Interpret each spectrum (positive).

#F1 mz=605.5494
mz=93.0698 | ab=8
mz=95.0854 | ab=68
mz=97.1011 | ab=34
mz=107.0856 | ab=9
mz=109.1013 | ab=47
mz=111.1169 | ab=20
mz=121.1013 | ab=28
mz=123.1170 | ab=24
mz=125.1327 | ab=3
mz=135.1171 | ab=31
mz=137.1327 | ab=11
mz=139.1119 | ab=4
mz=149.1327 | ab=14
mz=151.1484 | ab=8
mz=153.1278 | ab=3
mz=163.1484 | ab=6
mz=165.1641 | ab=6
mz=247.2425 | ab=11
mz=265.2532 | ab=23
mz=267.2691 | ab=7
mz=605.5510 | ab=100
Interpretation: Ion formula C39H73O4+; adduct and structure open. Confidence 0.96. RT 29.0 min.
Peak formulas, by exact mass: 605.5510: precursor | 267.2691: C18H35O+ | 265.2532: C18H33O+ | 247.2425: C18H31+ | 165.1641: C12H21+ | 163.1484: C12H19+ | 153.1278: C10H17O+ | 151.1484: C11H19+ | 149.1327: C11H17+ | 139.1119: C9H15O+ | 137.1327: C10H17+ | 135.1171: C10H15+ | 125.1327: C9H17+ | 123.1170: C9H15+ | 121.1013: C9H13+ | 111.1169: C8H15+ | 109.1013: C8H13+ | 107.0856: C8H11+ | 97.1011: C7H13+ | 95.0854: C7H11+ | 93.0698: C7H9+

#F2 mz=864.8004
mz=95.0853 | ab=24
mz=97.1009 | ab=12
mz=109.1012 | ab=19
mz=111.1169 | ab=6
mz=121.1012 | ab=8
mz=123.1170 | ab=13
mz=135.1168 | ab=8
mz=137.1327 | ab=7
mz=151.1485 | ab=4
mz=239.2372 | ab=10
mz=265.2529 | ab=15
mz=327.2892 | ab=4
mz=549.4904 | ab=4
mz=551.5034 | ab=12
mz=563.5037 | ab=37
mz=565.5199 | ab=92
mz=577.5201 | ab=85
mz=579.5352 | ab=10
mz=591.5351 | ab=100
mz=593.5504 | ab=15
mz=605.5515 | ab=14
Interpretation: Level 3: TG 51:1 | C54H102O6 | [M+NH4]+. RT 28.7 min.
Peak formulas, by exact mass: 605.5515: C39H73O4+ | 593.5504: C38H73O4+ | 591.5351: C38H71O4+ | 579.5352: C37H71O4+ | 577.5201: C37H69O4+ | 565.5199: C36H69O4+ | 563.5037: C36H67O4+ | 551.5034: C35H67O4+ | 549.4904: C35H65O4+ | 327.2892: C20H39O3+ | 265.2529: C18H33O+ | 239.2372: C16H31O+ | 151.1485: C11H19+ | 137.1327: C10H17+ | 135.1168: C10H15+ | 123.1170: C9H15+ | 121.1012: C9H13+ | 111.1169: C8H15+ | 109.1012: C8H13+ | 97.1009: C7H13+ | 95.0853: C7H11+

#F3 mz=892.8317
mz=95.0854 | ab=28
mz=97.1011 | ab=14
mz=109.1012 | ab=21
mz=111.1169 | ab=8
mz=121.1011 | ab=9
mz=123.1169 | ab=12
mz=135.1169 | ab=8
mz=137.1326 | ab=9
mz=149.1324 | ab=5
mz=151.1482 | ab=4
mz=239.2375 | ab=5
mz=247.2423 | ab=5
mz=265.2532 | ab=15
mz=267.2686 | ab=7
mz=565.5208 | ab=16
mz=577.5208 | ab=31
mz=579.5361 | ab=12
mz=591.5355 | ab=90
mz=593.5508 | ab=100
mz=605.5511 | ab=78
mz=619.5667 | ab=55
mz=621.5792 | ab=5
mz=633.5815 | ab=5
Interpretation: Lipid: TG 53:1 (C56H106O6, [M+NH4]+). Only the total of carbons and double bonds is known. RT 29.3 min.
Peak formulas, by exact mass: 633.5815: C41H77O4+ | 619.5667: C40H75O4+ | 605.5511: C39H73O4+ | 593.5508: C38H73O4+ | 591.5355: C38H71O4+ | 579.5361: C37H71O4+ | 577.5208: C37H69O4+ | 565.5208: C36H69O4+ | 267.2686: C18H35O+ | 265.2532: C18H33O+ | 247.2423: C18H31+ | 239.2375: C16H31O+ | 151.1482: C11H19+ | 149.1324: C11H17+ | 137.1326: C10H17+ | 135.1169: C10H15+ | 123.1169: C9H15+ | 121.1011: C9H13+ | 111.1169: C8H15+ | 109.1012: C8H13+ | 97.1011: C7H13+ | 95.0854: C7H11+

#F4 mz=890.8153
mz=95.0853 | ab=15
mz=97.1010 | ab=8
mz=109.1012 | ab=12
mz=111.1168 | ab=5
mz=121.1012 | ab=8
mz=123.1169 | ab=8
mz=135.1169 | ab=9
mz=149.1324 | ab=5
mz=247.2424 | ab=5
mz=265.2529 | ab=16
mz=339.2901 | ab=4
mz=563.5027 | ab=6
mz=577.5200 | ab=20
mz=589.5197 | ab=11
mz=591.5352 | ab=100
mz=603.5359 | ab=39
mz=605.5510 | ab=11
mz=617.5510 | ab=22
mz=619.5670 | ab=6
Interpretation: [M+NH4]+ of TG 53:2, C56H104O6 (rule-based lipid annotation). RT 28.7 min.
Peak formulas, by exact mass: 619.5670: C40H75O4+ | 617.5510: C40H73O4+ | 605.5510: C39H73O4+ | 603.5359: C39H71O4+ | 591.5352: C38H71O4+ | 589.5197: C38H69O4+ | 577.5200: C37H69O4+ | 563.5027: C36H67O4+ | 339.2901: C21H39O3+ | 265.2529: C18H33O+ | 247.2424: C18H31+ | 149.1324: C11H17+ | 135.1169: C10H15+ | 123.1169: C9H15+ | 121.1012: C9H13+ | 111.1168: C8H15+ | 109.1012: C8H13+ | 97.1010: C7H13+ | 95.0853: C7H11+

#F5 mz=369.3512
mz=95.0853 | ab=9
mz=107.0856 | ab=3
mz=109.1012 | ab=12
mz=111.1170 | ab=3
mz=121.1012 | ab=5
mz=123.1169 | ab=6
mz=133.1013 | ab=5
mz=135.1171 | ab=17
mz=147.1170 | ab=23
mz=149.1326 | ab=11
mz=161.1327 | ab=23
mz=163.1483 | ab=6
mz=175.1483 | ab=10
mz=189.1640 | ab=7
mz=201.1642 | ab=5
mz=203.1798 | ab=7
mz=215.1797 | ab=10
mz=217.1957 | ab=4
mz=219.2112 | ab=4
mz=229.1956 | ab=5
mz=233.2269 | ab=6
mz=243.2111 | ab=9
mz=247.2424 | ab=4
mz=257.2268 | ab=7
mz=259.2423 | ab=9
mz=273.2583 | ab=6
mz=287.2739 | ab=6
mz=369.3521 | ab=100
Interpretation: Ion formula C27H45+; adduct and structure open. Confidence 1.00. RT 29.2 min.
Peak formulas, by exact mass: 369.3521: precursor | 287.2739: C21H35+ | 273.2583: C20H33+ | 259.2423: C19H31+ | 257.2268: C19H29+ | 247.2424: C18H31+ | 243.2111: C18H27+ | 233.2269: C17H29+ | 229.1956: C17H25+ | 219.2112: C16H27+ | 217.1957: C16H25+ | 215.1797: C16H23+ | 203.1798: C15H23+ | 201.1642: C15H21+ | 189.1640: C14H21+ | 175.1483: C13H19+ | 163.1483: C12H19+ | 161.1327: C12H17+ | 149.1326: C11H17+ | 147.1170: C11H15+ | 135.1171: C10H15+ | 133.1013: C10H13+ | 123.1169: C9H15+ | 121.1012: C9H13+ | 111.1170: C8H15+ | 109.1012: C8H13+ | 107.0856: C8H11+ | 95.0853: C7H11+

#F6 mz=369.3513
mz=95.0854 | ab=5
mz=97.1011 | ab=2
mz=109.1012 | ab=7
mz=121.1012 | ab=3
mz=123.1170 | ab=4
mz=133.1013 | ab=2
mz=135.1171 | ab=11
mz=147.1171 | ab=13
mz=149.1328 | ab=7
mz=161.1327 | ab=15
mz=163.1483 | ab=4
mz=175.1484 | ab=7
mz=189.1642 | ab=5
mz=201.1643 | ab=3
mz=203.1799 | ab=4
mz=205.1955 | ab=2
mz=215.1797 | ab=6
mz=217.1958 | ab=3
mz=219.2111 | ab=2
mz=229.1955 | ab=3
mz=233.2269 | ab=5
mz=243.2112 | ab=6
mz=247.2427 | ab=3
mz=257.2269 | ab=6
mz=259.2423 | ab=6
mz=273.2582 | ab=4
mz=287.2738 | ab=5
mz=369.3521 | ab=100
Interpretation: Ion formula C27H45+; adduct and structure open. Confidence 1.00. RT 28.9 min.
Peak formulas, by exact mass: 369.3521: precursor | 287.2738: C21H35+ | 273.2582: C20H33+ | 259.2423: C19H31+ | 257.2269: C19H29+ | 247.2427: C18H31+ | 243.2112: C18H27+ | 233.2269: C17H29+ | 229.1955: C17H25+ | 219.2111: C16H27+ | 217.1958: C16H25+ | 215.1797: C16H23+ | 205.1955: C15H25+ | 203.1799: C15H23+ | 201.1643: C15H21+ | 189.1642: C14H21+ | 175.1484: C13H19+ | 163.1483: C12H19+ | 161.1327: C12H17+ | 149.1328: C11H17+ | 147.1171: C11H15+ | 135.1171: C10H15+ | 133.1013: C10H13+ | 123.1170: C9H15+ | 121.1012: C9H13+ | 109.1012: C8H13+ | 97.1011: C7H13+ | 95.0854: C7H11+

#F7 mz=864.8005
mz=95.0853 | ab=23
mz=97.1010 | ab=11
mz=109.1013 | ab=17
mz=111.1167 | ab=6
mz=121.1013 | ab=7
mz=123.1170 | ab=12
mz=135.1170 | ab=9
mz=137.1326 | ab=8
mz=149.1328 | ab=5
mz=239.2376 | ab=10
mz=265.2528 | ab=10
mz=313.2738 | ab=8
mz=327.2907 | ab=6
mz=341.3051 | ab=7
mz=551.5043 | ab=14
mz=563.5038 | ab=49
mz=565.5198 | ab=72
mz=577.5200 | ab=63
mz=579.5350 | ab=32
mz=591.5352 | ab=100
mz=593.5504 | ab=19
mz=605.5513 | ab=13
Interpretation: Lipid: TG 51:1 (C54H102O6, [M+NH4]+). Only the total of carbons and double bonds is known. RT 28.8 min.
Peak formulas, by exact mass: 605.5513: C39H73O4+ | 593.5504: C38H73O4+ | 591.5352: C38H71O4+ | 579.5350: C37H71O4+ | 577.5200: C37H69O4+ | 565.5198: C36H69O4+ | 563.5038: C36H67O4+ | 551.5043: C35H67O4+ | 341.3051: C21H41O3+ | 327.2907: C20H39O3+ | 313.2738: C19H37O3+ | 265.2528: C18H33O+ | 239.2376: C16H31O+ | 149.1328: C11H17+ | 137.1326: C10H17+ | 135.1170: C10H15+ | 123.1170: C9H15+ | 121.1013: C9H13+ | 111.1167: C8H15+ | 109.1013: C8H13+ | 97.1010: C7H13+ | 95.0853: C7H11+

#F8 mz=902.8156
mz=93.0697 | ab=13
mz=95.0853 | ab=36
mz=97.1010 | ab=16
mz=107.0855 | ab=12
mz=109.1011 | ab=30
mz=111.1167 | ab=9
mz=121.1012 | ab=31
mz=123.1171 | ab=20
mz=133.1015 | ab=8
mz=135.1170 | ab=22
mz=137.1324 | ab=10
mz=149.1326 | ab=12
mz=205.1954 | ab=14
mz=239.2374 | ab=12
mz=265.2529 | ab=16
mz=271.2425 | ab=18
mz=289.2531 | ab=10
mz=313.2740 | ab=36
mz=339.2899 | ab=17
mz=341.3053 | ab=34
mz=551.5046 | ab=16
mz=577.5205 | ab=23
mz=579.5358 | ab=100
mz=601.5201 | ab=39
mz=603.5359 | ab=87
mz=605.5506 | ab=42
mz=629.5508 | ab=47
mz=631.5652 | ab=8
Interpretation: Level 3: TG 54:3 | C57H104O6 | [M+NH4]+. RT 28.8 min.
Peak formulas, by exact mass: 631.5652: C41H75O4+ | 629.5508: C41H73O4+ | 605.5506: C39H73O4+ | 603.5359: C39H71O4+ | 601.5201: C39H69O4+ | 579.5358: C37H71O4+ | 577.5205: C37H69O4+ | 551.5046: C35H67O4+ | 341.3053: C21H41O3+ | 339.2899: C21H39O3+ | 313.2740: C19H37O3+ | 289.2531: C20H33O+ | 271.2425: C20H31+ | 265.2529: C18H33O+ | 239.2374: C16H31O+ | 205.1954: C15H25+ | 149.1326: C11H17+ | 137.1324: C10H17+ | 135.1170: C10H15+ | 133.1015: C10H13+ | 123.1171: C9H15+ | 121.1012: C9H13+ | 111.1167: C8H15+ | 109.1011: C8H13+ | 107.0855: C8H11+ | 97.1010: C7H13+ | 95.0853: C7H11+ | 93.0697: C7H9+

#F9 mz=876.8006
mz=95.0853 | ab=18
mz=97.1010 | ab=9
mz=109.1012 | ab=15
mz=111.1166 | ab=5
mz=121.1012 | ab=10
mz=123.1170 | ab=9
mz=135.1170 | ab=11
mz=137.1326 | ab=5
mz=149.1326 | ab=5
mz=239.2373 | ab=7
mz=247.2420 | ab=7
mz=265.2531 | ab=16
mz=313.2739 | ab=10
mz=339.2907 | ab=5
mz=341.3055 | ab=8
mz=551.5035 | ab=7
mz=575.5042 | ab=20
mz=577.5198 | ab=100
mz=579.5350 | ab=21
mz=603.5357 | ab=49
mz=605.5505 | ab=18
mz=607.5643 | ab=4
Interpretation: [M+NH4]+ of TG 52:2, C55H102O6 (rule-based lipid annotation). Only the total of carbons and double bonds is known. RT 28.8 min.
Peak formulas, by exact mass: 607.5643: C39H75O4+ | 605.5505: C39H73O4+ | 603.5357: C39H71O4+ | 579.5350: C37H71O4+ | 577.5198: C37H69O4+ | 575.5042: C37H67O4+ | 551.5035: C35H67O4+ | 341.3055: C21H41O3+ | 339.2907: C21H39O3+ | 313.2739: C19H37O3+ | 265.2531: C18H33O+ | 247.2420: C18H31+ | 239.2373: C16H31O+ | 149.1326: C11H17+ | 137.1326: C10H17+ | 135.1170: C10H15+ | 123.1170: C9H15+ | 121.1012: C9H13+ | 111.1166: C8H15+ | 109.1012: C8H13+ | 97.1010: C7H13+ | 95.0853: C7H11+

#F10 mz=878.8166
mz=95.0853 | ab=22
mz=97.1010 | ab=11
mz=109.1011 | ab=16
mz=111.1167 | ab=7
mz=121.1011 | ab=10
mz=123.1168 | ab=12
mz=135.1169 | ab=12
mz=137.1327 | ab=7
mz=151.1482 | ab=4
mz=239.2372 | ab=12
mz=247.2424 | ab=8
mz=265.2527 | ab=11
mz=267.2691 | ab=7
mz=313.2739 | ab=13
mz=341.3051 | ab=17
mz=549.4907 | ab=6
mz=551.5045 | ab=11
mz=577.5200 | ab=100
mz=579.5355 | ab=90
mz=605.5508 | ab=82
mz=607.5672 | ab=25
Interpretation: Level 3: TG 52:1 | C55H104O6 | [M+NH4]+. RT 29.3 min.
Peak formulas, by exact mass: 607.5672: C39H75O4+ | 605.5508: C39H73O4+ | 579.5355: C37H71O4+ | 577.5200: C37H69O4+ | 551.5045: C35H67O4+ | 341.3051: C21H41O3+ | 313.2739: C19H37O3+ | 267.2691: C18H35O+ | 265.2527: C18H33O+ | 247.2424: C18H31+ | 239.2372: C16H31O+ | 151.1482: C11H19+ | 137.1327: C10H17+ | 135.1169: C10H15+ | 123.1168: C9H15+ | 121.1011: C9H13+ | 111.1167: C8H15+ | 109.1011: C8H13+ | 97.1010: C7H13+ | 95.0853: C7H11+

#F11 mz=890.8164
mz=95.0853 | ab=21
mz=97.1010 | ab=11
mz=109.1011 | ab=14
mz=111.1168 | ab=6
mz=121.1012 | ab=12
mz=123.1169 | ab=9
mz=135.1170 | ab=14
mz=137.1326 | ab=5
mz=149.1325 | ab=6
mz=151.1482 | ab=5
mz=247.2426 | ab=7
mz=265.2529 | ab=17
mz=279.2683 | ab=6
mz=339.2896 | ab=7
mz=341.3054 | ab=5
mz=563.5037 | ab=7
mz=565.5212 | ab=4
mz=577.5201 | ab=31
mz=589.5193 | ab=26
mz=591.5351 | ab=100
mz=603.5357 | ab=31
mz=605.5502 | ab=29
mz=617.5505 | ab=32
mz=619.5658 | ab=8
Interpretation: [M+NH4]+ of TG 53:2, C56H104O6 (rule-based lipid annotation). RT 28.8 min.
Peak formulas, by exact mass: 619.5658: C40H75O4+ | 617.5505: C40H73O4+ | 605.5502: C39H73O4+ | 603.5357: C39H71O4+ | 591.5351: C38H71O4+ | 589.5193: C38H69O4+ | 577.5201: C37H69O4+ | 565.5212: C36H69O4+ | 563.5037: C36H67O4+ | 341.3054: C21H41O3+ | 339.2896: C21H39O3+ | 279.2683: C19H35O+ | 265.2529: C18H33O+ | 247.2426: C18H31+ | 151.1482: C11H19+ | 149.1325: C11H17+ | 137.1326: C10H17+ | 135.1170: C10H15+ | 123.1169: C9H15+ | 121.1012: C9H13+ | 111.1168: C8H15+ | 109.1011: C8H13+ | 97.1010: C7H13+ | 95.0853: C7H11+

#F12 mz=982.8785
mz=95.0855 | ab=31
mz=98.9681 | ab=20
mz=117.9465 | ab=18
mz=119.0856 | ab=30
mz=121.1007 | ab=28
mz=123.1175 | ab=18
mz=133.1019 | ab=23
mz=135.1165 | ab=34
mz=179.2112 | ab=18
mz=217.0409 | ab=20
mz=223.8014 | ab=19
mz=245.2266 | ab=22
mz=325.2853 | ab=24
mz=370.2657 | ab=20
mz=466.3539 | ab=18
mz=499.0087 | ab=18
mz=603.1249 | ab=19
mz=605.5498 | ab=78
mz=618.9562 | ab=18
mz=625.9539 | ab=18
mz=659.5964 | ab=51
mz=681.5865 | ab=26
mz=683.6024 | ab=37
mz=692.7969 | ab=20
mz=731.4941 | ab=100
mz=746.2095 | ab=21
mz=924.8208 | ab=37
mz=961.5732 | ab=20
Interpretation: Level 3: TG 60:5 | C63H112O6 | [M+NH4]+. RT 29.5 min.
Peak formulas, by exact mass: 659.5964: C43H79O4+ | 605.5498: C39H73O4+ | 466.3539: C27H48NO5+ | 370.2657: C28H34+• | 245.2266: C18H29+ | 135.1165: C10H15+ | 133.1019: C10H13+ | 123.1175: C9H15+ | 121.1007: C9H13+ | 119.0856: C9H11+ | 95.0855: C7H11+

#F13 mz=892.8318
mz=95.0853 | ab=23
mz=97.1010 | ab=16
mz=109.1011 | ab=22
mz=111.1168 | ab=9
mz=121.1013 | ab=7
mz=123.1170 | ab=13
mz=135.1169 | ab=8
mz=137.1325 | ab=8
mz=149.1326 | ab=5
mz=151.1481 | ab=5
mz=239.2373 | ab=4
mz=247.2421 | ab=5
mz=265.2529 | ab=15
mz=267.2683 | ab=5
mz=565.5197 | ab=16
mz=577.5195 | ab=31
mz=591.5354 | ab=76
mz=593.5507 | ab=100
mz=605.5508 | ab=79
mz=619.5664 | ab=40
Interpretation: Lipid: TG 53:1 (C56H106O6, [M+NH4]+). Sum composition; the individual chains are not resolved. RT 29.2 min.
Peak formulas, by exact mass: 619.5664: C40H75O4+ | 605.5508: C39H73O4+ | 593.5507: C38H73O4+ | 591.5354: C38H71O4+ | 577.5195: C37H69O4+ | 565.5197: C36H69O4+ | 267.2683: C18H35O+ | 265.2529: C18H33O+ | 247.2421: C18H31+ | 239.2373: C16H31O+ | 151.1481: C11H19+ | 149.1326: C11H17+ | 137.1325: C10H17+ | 135.1169: C10H15+ | 123.1170: C9H15+ | 121.1013: C9H13+ | 111.1168: C8H15+ | 109.1011: C8H13+ | 97.1010: C7H13+ | 95.0853: C7H11+

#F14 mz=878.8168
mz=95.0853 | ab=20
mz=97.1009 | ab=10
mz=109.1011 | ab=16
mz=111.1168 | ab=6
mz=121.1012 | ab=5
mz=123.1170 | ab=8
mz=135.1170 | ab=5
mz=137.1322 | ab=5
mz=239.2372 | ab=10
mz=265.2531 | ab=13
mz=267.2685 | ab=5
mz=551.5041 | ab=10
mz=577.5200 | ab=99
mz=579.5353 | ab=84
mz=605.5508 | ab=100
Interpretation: [M+NH4]+ of TG 52:1, C55H104O6 (rule-based lipid annotation). RT 29.0 min.
Peak formulas, by exact mass: 605.5508: C39H73O4+ | 579.5353: C37H71O4+ | 577.5200: C37H69O4+ | 551.5041: C35H67O4+ | 267.2685: C18H35O+ | 265.2531: C18H33O+ | 239.2372: C16H31O+ | 137.1322: C10H17+ | 135.1170: C10H15+ | 123.1170: C9H15+ | 121.1012: C9H13+ | 111.1168: C8H15+ | 109.1011: C8H13+ | 97.1009: C7H13+ | 95.0853: C7H11+

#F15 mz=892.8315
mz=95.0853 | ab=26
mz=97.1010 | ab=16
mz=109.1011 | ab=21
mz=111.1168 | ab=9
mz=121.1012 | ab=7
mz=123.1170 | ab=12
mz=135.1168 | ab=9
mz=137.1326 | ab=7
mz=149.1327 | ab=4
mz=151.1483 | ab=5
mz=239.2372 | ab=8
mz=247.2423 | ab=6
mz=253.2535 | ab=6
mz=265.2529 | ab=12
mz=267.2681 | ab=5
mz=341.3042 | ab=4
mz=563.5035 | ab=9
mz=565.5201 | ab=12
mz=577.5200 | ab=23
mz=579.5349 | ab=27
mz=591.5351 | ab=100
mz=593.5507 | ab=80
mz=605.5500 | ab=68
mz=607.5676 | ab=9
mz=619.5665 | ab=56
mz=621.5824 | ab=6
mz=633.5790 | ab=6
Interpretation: Lipid: TG 53:1 (C56H106O6, [M+NH4]+). RT 29.4 min.
Peak formulas, by exact mass: 621.5824: C40H77O4+ | 619.5665: C40H75O4+ | 607.5676: C39H75O4+ | 605.5500: C39H73O4+ | 593.5507: C38H73O4+ | 591.5351: C38H71O4+ | 579.5349: C37H71O4+ | 577.5200: C37H69O4+ | 565.5201: C36H69O4+ | 563.5035: C36H67O4+ | 341.3042: C21H41O3+ | 267.2681: C18H35O+ | 265.2529: C18H33O+ | 253.2535: C17H33O+ | 247.2423: C18H31+ | 239.2372: C16H31O+ | 151.1483: C11H19+ | 149.1327: C11H17+ | 137.1326: C10H17+ | 135.1168: C10H15+ | 123.1170: C9H15+ | 121.1012: C9H13+ | 111.1168: C8H15+ | 109.1011: C8H13+ | 97.1010: C7H13+ | 95.0853: C7H11+

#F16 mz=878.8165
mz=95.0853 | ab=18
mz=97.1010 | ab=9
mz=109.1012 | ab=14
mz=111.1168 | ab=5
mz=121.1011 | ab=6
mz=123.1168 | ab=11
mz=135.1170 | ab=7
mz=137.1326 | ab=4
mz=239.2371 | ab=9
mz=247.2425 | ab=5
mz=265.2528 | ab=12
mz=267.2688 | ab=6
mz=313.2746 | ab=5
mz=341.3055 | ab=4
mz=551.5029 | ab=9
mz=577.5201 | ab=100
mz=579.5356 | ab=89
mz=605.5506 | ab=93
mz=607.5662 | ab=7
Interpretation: [M+NH4]+ of TG 52:1, C55H104O6 (rule-based lipid annotation). RT 29.1 min.
Peak formulas, by exact mass: 607.5662: C39H75O4+ | 605.5506: C39H73O4+ | 579.5356: C37H71O4+ | 577.5201: C37H69O4+ | 551.5029: C35H67O4+ | 341.3055: C21H41O3+ | 313.2746: C19H37O3+ | 267.2688: C18H35O+ | 265.2528: C18H33O+ | 247.2425: C18H31+ | 239.2371: C16H31O+ | 137.1326: C10H17+ | 135.1170: C10H15+ | 123.1168: C9H15+ | 121.1011: C9H13+ | 111.1168: C8H15+ | 109.1012: C8H13+ | 97.1010: C7H13+ | 95.0853: C7H11+

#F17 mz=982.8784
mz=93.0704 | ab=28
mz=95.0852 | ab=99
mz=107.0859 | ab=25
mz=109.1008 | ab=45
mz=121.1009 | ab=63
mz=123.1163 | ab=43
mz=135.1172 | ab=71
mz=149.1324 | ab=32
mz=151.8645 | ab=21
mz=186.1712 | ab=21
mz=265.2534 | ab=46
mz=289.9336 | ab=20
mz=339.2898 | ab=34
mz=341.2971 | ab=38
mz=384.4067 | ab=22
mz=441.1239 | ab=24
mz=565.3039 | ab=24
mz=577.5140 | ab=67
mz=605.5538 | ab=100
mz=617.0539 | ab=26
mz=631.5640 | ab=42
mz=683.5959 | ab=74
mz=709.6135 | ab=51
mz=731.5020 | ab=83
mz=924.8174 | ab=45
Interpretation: Ion formula C63H116NO6+; adduct and structure open. Confidence 0.99. RT 29.4 min.
Peak formulas, by exact mass: 924.8174: C60H108O6+• | 709.6135: C47H81O4+ | 683.5959: C45H79O4+ | 631.5640: C41H75O4+ | 605.5538: C42H71NO+• | 339.2898: C21H39O3+ | 265.2534: C18H33O+ | 149.1324: C11H17+ | 135.1172: C10H15+ | 123.1163: C9H15+ | 121.1009: C9H13+ | 109.1008: C8H13+ | 107.0859: C8H11+ | 95.0852: C7H11+ | 93.0704: C7H9+

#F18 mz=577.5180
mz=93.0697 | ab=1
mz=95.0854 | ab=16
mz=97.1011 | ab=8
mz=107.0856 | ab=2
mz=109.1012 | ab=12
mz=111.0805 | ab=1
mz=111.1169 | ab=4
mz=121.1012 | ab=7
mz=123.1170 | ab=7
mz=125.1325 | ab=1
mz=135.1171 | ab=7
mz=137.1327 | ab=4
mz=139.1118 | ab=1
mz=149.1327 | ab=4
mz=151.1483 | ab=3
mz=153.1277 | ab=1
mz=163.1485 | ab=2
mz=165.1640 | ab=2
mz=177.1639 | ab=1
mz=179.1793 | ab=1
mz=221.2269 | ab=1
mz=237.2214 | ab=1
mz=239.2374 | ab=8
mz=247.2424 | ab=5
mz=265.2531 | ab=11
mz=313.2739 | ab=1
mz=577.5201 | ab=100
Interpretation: Ion formula C37H69O4+; adduct and structure open. Confidence 1.00. RT 29.1 min.
Peak formulas, by exact mass: 577.5201: precursor | 313.2739: C19H37O3+ | 265.2531: C18H33O+ | 247.2424: C18H31+ | 239.2374: C16H31O+ | 237.2214: C16H29O+ | 221.2269: C16H29+ | 179.1793: C13H23+ | 177.1639: C13H21+ | 165.1640: C12H21+ | 163.1485: C12H19+ | 153.1277: C10H17O+ | 151.1483: C11H19+ | 149.1327: C11H17+ | 139.1118: C9H15O+ | 137.1327: C10H17+ | 135.1171: C10H15+ | 125.1325: C9H17+ | 123.1170: C9H15+ | 121.1012: C9H13+ | 111.1169: C8H15+ | 111.0805: C7H11O+ | 109.1012: C8H13+ | 107.0856: C8H11+ | 97.1011: C7H13+ | 95.0854: C7H11+ | 93.0697: C7H9+

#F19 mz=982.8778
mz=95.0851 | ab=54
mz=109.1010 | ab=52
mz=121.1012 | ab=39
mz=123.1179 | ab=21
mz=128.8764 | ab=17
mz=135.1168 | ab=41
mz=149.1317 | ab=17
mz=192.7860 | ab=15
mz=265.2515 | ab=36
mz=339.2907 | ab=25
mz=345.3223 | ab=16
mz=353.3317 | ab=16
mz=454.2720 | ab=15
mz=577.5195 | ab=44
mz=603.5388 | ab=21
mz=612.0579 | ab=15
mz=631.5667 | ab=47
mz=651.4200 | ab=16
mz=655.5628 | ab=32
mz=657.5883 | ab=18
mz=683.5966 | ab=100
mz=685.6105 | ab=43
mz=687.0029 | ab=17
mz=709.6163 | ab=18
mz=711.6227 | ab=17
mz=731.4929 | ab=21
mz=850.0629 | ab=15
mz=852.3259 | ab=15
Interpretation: Lipid: TG 60:5 (C63H112O6, [M+NH4]+). Only the total of carbons and double bonds is known. RT 29.2 min.
Peak formulas, by exact mass: 709.6163: C47H81O4+ | 685.6105: C45H81O4+ | 683.5966: C45H79O4+ | 631.5667: C41H75O4+ | 577.5195: C37H69O4+ | 339.2907: C21H39O3+ | 149.1317: C11H17+ | 135.1168: C10H15+ | 123.1179: C9H15+ | 121.1012: C9H13+ | 109.1010: C8H13+ | 95.0851: C7H11+

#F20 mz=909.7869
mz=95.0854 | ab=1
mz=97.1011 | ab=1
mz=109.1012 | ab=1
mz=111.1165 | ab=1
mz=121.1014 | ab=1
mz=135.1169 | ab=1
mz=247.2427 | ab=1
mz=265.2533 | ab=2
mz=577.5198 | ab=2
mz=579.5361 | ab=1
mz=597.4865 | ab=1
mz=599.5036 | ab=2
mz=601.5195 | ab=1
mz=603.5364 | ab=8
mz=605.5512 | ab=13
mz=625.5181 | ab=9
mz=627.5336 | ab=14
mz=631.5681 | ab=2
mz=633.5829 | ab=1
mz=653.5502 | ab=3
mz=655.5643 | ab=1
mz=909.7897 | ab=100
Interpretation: Ion C57H106NaO6+, likely [M+Na]+ of C57H106O6; structure open. Confidence 0.93. RT 29.1 min.
Peak formulas, by exact mass: 909.7897: precursor | 653.5502: C41H74NaO4+ | 633.5829: C41H77O4+ | 631.5681: C41H75O4+ | 625.5181: C39H70NaO4+ | 605.5512: C39H73O4+ | 603.5364: C39H71O4+ | 597.4865: C37H66NaO4+ | 579.5361: C37H71O4+ | 577.5198: C37H69O4+ | 265.2533: C18H33O+ | 247.2427: C18H31+ | 135.1169: C10H15+ | 121.1014: C9H13+ | 111.1165: C8H15+ | 109.1012: C8H13+ | 97.1011: C7H13+ | 95.0854: C7H11+

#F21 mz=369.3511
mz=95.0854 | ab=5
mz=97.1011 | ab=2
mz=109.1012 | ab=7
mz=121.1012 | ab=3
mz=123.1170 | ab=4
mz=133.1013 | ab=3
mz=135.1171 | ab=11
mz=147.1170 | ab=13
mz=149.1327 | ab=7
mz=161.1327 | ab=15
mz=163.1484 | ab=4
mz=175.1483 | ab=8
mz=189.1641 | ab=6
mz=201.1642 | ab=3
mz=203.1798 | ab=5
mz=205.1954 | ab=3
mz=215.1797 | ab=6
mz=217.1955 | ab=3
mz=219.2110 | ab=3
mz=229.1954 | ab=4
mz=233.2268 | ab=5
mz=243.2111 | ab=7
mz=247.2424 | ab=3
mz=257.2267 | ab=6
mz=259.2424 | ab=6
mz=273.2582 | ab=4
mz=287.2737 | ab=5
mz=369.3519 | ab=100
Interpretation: Ion formula C27H45+; adduct and structure open. Likely class: Steroids and steroid derivatives. Confidence 1.00. RT 29.5 min.
Peak formulas, by exact mass: 369.3519: precursor | 287.2737: C21H35+ | 273.2582: C20H33+ | 259.2424: C19H31+ | 257.2267: C19H29+ | 247.2424: C18H31+ | 243.2111: C18H27+ | 233.2268: C17H29+ | 229.1954: C17H25+ | 219.2110: C16H27+ | 217.1955: C16H25+ | 215.1797: C16H23+ | 205.1954: C15H25+ | 203.1798: C15H23+ | 201.1642: C15H21+ | 189.1641: C14H21+ | 175.1483: C13H19+ | 163.1484: C12H19+ | 161.1327: C12H17+ | 149.1327: C11H17+ | 147.1170: C11H15+ | 135.1171: C10H15+ | 133.1013: C10H13+ | 123.1170: C9H15+ | 121.1012: C9H13+ | 109.1012: C8H13+ | 97.1011: C7H13+ | 95.0854: C7H11+

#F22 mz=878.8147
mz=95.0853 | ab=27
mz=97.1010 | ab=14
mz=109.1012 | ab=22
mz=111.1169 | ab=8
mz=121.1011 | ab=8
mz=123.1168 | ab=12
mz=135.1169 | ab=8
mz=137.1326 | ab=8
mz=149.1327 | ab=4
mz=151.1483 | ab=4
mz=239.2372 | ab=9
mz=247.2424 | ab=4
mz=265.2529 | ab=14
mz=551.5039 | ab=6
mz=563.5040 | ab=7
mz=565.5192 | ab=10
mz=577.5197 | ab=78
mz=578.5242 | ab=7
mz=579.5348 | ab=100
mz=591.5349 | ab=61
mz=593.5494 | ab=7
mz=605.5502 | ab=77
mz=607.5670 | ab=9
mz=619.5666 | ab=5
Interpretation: Level 3: TG 52:1 | C55H104O6 | [M+NH4]+. Sum composition; the individual chains are not resolved. RT 28.9 min.
Peak formulas, by exact mass: 619.5666: C40H75O4+ | 607.5670: C39H75O4+ | 605.5502: C39H73O4+ | 593.5494: C38H73O4+ | 591.5349: C38H71O4+ | 579.5348: C37H71O4+ | 577.5197: C37H69O4+ | 565.5192: C36H69O4+ | 563.5040: C36H67O4+ | 551.5039: C35H67O4+ | 265.2529: C18H33O+ | 247.2424: C18H31+ | 239.2372: C16H31O+ | 151.1483: C11H19+ | 149.1327: C11H17+ | 137.1326: C10H17+ | 135.1169: C10H15+ | 123.1168: C9H15+ | 121.1011: C9H13+ | 111.1169: C8H15+ | 109.1012: C8H13+ | 97.1010: C7H13+ | 95.0853: C7H11+

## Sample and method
Organism: Homo sapiens
Instrument: LTQ Orbitrap Velos
Material: cultured cells (lipid extract)
Strain: Huh7 cell line
Time: 72 h
Method: positive ion mode lipidomics, LC-MS/MS
Dose: 30 uM
Title: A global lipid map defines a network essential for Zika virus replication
